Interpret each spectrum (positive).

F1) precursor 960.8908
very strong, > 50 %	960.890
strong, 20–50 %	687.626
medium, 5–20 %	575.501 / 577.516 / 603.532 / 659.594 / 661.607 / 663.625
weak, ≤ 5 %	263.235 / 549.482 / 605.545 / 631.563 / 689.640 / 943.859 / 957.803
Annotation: The ion is C61H118NO6+. Estimated probability 1.00. RT = 682 s.
Peak formulas, by exact mass: 575.501: C37H67O4+; 577.516: C37H69O4+; 603.532: C39H71O4+; 661.607: C42H79NO4+•; 687.626: C45H83O4+; 960.890: precursor

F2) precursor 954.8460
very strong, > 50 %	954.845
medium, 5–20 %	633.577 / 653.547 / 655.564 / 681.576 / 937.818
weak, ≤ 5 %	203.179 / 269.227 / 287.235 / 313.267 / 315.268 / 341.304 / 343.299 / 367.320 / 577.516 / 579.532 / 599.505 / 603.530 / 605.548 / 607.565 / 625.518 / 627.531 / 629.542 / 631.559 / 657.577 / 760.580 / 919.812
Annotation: triacylglycerol; TG 58:5; C61H108O6; [M+NH4]+. Only the total of carbons and double bonds is known. RT = 651 s.
Peak formulas, by exact mass: 203.179: C15H23+; 269.227: C20H29+; 315.268: C22H35O+; 341.304: C21H41O3+; 343.299: C24H39O+; 367.320: C23H43O3+; 579.532: C37H71O4+; 599.505: C39H67O4+; 605.548: C39H73O4+; 607.565: C39H75O4+; 625.518: C41H69O4+; 653.547: C43H73O4+; 655.564: C43H75O4+; 919.812: C61H107O5+ (loss of H2O + NH3); 937.818: C61H109O6+ (loss of NH3); 954.845: precursor

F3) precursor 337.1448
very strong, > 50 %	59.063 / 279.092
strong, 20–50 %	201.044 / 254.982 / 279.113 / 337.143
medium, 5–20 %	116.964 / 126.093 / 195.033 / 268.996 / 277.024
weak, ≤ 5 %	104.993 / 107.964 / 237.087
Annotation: No confident match or formula. RT = 693 s

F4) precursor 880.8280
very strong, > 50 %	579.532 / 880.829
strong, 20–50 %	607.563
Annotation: Ion C55H110NO6+, likely [M+NH4]+ of C55H106O6; structure open. Estimated probability 1.00. RT = 829 s.
Peak formulas, by exact mass: 579.532: C37H71O4+; 607.563: C39H75O4+; 880.829: precursor

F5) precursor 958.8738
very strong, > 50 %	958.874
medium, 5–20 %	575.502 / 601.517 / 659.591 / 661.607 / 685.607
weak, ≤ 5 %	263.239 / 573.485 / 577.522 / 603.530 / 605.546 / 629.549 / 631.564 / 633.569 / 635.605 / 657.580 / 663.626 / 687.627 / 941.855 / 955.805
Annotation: The ion is best explained as C61H116NO6+. RT = 672 s.
Peak formulas, by exact mass: 573.485: C37H65O4+; 575.502: C37H67O4+; 577.522: C37H69O4+; 601.517: C39H69O4+; 657.580: C43H77O4+; 659.591: C42H77NO4+•; 661.607: C42H79NO4+•; 663.626: C43H83O4+; 687.627: C45H83O4+; 941.855: C61H113O6+ (loss of NH3); 958.874: precursor

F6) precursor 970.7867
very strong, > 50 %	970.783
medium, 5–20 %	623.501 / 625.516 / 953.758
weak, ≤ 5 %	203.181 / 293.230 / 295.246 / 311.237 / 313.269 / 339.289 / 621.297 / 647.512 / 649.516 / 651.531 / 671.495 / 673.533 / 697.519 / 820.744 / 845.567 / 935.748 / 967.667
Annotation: Lipid: TG 60:11 (C63H100O6, [M+NH4]+). Only the total of carbons and double bonds is known. RT = 610 s.
Peak formulas, by exact mass: 311.237: C22H31O+; 339.289: C21H39O3+; 623.501: C41H67O4+; 625.516: C41H69O4+; 649.516: C43H69O4+; 697.519: C47H69O4+; 820.744: C51H98NO6+; 935.748: C63H99O5+ (loss of H2O + NH3); 953.758: C63H101O6+ (loss of NH3); 970.783: precursor

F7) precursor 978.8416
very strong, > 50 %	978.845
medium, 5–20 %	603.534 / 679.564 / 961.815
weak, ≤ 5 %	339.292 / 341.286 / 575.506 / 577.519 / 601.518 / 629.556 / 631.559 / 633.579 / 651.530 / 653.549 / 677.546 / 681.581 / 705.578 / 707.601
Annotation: The ion is C63H112NO6+. Likely class: Glycerolipids. Estimated probability 0.98. RT = 638 s.
Peak formulas, by exact mass: 339.292: C21H39O3+; 341.286: C24H37O+; 575.506: C37H67O4+; 577.519: C37H69O4+; 601.518: C39H69O4+; 603.534: C39H71O4+; 653.549: C43H73O4+; 679.564: C45H75O4+; 681.581: C45H77O4+; 707.601: C47H79O4+; 978.845: precursor

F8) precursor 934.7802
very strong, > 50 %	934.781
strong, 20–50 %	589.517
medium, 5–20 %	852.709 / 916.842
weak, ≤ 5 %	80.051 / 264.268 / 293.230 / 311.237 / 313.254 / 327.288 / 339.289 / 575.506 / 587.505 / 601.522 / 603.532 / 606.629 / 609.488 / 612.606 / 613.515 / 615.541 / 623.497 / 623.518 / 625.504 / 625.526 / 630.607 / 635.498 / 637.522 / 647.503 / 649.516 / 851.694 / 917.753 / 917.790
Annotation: The ion is C60H104NO6+. Likely class: Glycerolipids. Estimated probability 0.99. RT = 616 s.
Peak formulas, by exact mass: 264.268: C18H34N+; 311.237: C22H31O+; 339.289: C21H39O3+; 575.506: C37H67O4+; 587.505: C38H67O4+; 589.517: C38H69O4+; 601.522: C39H69O4+; 603.532: C39H71O4+; 637.522: C42H69O4+; 647.503: C43H67O4+; 852.709: C54H94NO6+ (loss of C6H10); 934.781: precursor

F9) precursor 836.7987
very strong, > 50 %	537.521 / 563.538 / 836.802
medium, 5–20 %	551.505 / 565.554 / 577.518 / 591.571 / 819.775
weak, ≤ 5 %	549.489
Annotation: Best ion formula, uncertain: C53H106NO5+. RT = 661 s.
Peak formulas, by exact mass: 551.505: C35H67O4+; 563.538: C37H71O3+; 565.554: C37H73O3+; 591.571: C39H75O3+; 836.802: precursor

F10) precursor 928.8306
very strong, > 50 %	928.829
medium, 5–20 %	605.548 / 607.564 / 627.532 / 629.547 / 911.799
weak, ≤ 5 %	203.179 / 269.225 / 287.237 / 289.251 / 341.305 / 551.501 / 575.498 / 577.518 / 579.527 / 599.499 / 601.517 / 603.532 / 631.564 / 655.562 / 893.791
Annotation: The ion is C59H110NO6+. Estimated probability 0.99. RT = 651 s.
Peak formulas, by exact mass: 203.179: C15H23+; 269.225: C20H29+; 287.237: C20H31O+; 341.305: C21H41O3+; 577.518: C37H69O4+; 601.517: C39H69O4+; 603.532: C39H71O4+; 605.548: C39H73O4+; 607.564: C39H75O4+; 627.532: C41H71O4+; 629.547: C41H73O4+; 631.564: C41H75O4+; 893.791: C59H105O5+ (loss of H2O + NH3); 928.829: precursor

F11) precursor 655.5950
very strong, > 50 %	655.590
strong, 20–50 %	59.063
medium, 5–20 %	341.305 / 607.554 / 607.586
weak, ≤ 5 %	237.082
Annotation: No annotation. RT = 688 s

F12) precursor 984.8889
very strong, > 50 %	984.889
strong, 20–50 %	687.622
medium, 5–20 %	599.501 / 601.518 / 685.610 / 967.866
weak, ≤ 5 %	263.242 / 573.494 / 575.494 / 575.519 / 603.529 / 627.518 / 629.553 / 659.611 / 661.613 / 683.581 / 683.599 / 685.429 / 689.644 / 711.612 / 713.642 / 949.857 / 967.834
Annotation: Level 4: C63H118NO6+. RT = 672 s.
Peak formulas, by exact mass: 599.501: C39H67O4+; 601.518: C39H69O4+; 629.553: C41H73O4+; 661.613: C43H81O4+; 683.599: C45H79O4+; 685.610: C45H81O4+; 687.622: C44H81NO4+•; 689.644: C45H85O4+; 713.642: C47H85O4+; 949.857: C63H113O5+ (loss of H2O + NH3); 967.866: C63H115O6+ (loss of NH3); 984.889: precursor

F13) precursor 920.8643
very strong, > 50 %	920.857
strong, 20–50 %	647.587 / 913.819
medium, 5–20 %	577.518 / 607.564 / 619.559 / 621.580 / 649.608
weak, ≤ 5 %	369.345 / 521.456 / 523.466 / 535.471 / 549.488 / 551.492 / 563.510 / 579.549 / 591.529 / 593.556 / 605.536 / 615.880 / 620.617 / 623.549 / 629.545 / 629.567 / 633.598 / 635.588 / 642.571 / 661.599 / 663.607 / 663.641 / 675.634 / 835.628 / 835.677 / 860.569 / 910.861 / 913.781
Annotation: Level 4: C58H114NO6+. RT = 677 s.
Peak formulas, by exact mass: 521.456: C33H61O4+; 535.471: C34H63O4+; 549.488: C35H65O4+; 577.518: C37H69O4+; 607.564: C39H75O4+; 619.559: C39H73NO4+•; 621.580: C40H77O4+; 642.571: C38H76NO6+; 647.587: C41H77NO4+•; 675.634: C44H83O4+; 920.857: precursor

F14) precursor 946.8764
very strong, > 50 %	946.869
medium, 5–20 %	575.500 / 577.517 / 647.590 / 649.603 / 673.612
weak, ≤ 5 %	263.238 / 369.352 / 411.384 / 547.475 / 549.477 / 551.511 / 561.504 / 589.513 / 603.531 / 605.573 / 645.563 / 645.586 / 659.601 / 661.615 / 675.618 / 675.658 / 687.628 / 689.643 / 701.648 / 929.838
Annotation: The ion is best explained as C60H116NO6+. RT = 677 s.
Peak formulas, by exact mass: 263.238: C18H31O+; 369.352: C27H45+; 411.384: C26H51O3+; 547.475: C35H63O4+; 577.517: C37H69O4+; 645.586: C42H77O4+; 647.590: C41H77NO4+•; 659.601: C43H79O4+; 661.615: C43H81O4+; 673.612: C44H81O4+; 687.628: C45H83O4+; 689.643: C45H85O4+; 701.648: C46H85O4+

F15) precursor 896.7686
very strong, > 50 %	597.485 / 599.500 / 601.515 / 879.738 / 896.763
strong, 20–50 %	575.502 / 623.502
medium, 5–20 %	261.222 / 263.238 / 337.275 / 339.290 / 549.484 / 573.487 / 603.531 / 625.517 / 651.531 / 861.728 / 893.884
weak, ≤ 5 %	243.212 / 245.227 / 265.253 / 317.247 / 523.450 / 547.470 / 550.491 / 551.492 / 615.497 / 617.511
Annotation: The ion is best explained as C57H102NO6+. RT = 608 s.
Peak formulas, by exact mass: 261.222: C18H29O+; 263.238: C18H31O+; 337.275: C21H37O3+; 339.290: C21H39O3+; 547.470: C35H63O4+; 573.487: C37H65O4+; 575.502: C37H67O4+; 597.485: C39H65O4+; 623.502: C41H67O4+; 625.517: C41H69O4+; 896.763: precursor

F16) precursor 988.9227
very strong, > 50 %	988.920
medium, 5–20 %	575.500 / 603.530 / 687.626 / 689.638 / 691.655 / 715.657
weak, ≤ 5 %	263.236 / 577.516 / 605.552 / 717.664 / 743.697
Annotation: The ion is best explained as C63H122NO6+. RT = 700 s.
Peak formulas, by exact mass: 605.552: C39H73O4+; 687.626: C45H83O4+; 689.638: C44H83NO4+•; 715.657: C47H87O4+; 988.920: precursor

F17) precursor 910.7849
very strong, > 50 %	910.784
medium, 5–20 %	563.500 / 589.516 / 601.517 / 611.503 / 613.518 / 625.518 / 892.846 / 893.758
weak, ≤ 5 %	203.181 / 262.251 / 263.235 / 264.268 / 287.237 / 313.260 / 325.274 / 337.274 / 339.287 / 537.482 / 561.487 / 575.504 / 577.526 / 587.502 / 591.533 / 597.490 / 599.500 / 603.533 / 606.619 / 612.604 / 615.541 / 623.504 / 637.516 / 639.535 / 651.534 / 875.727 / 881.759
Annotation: Level 3: TG 55:6 | C58H100O6 | [M+NH4]+. RT = 617 s.
Peak formulas, by exact mass: 264.268: C18H34N+; 287.237: C20H31O+; 337.274: C21H37O3+; 561.487: C36H65O4+; 575.504: C37H67O4+; 587.502: C38H67O4+; 591.533: C38H71O4+; 597.490: C39H65O4+; 601.517: C39H69O4+; 603.533: C39H71O4+; 611.503: C40H67O4+; 613.518: C40H69O4+; 615.541: C40H71O4+; 623.504: C41H67O4+; 625.518: C41H69O4+; 637.516: C42H69O4+; 639.535: C42H71O4+; 651.534: C43H71O4+; 881.759: C57H101O6+ (loss of CH3N); 893.758: C58H101O6+ (loss of NH3); 910.784: precursor

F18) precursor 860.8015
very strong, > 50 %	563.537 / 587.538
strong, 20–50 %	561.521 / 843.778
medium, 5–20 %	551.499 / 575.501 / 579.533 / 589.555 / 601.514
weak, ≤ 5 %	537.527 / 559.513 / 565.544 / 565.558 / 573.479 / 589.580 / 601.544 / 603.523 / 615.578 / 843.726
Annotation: Ion C55H106NO5+, likely [M+NH4]+ of C55H102O5; structure open. Likely class: Glycerolipids. Estimated probability 0.98. RT = 650 s.
Peak formulas, by exact mass: 561.521: C37H69O3+; 563.537: C37H71O3+; 575.501: C37H67O4+; 579.533: C37H71O4+; 587.538: C39H71O3+; 589.555: C39H73O3+; 843.778: C55H103O5+ (loss of NH3)

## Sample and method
Organism or sample type: Homo sapiens
This injection: method: positive mode QTOF; material: fasted plasma; clinical group: healthy control
Project: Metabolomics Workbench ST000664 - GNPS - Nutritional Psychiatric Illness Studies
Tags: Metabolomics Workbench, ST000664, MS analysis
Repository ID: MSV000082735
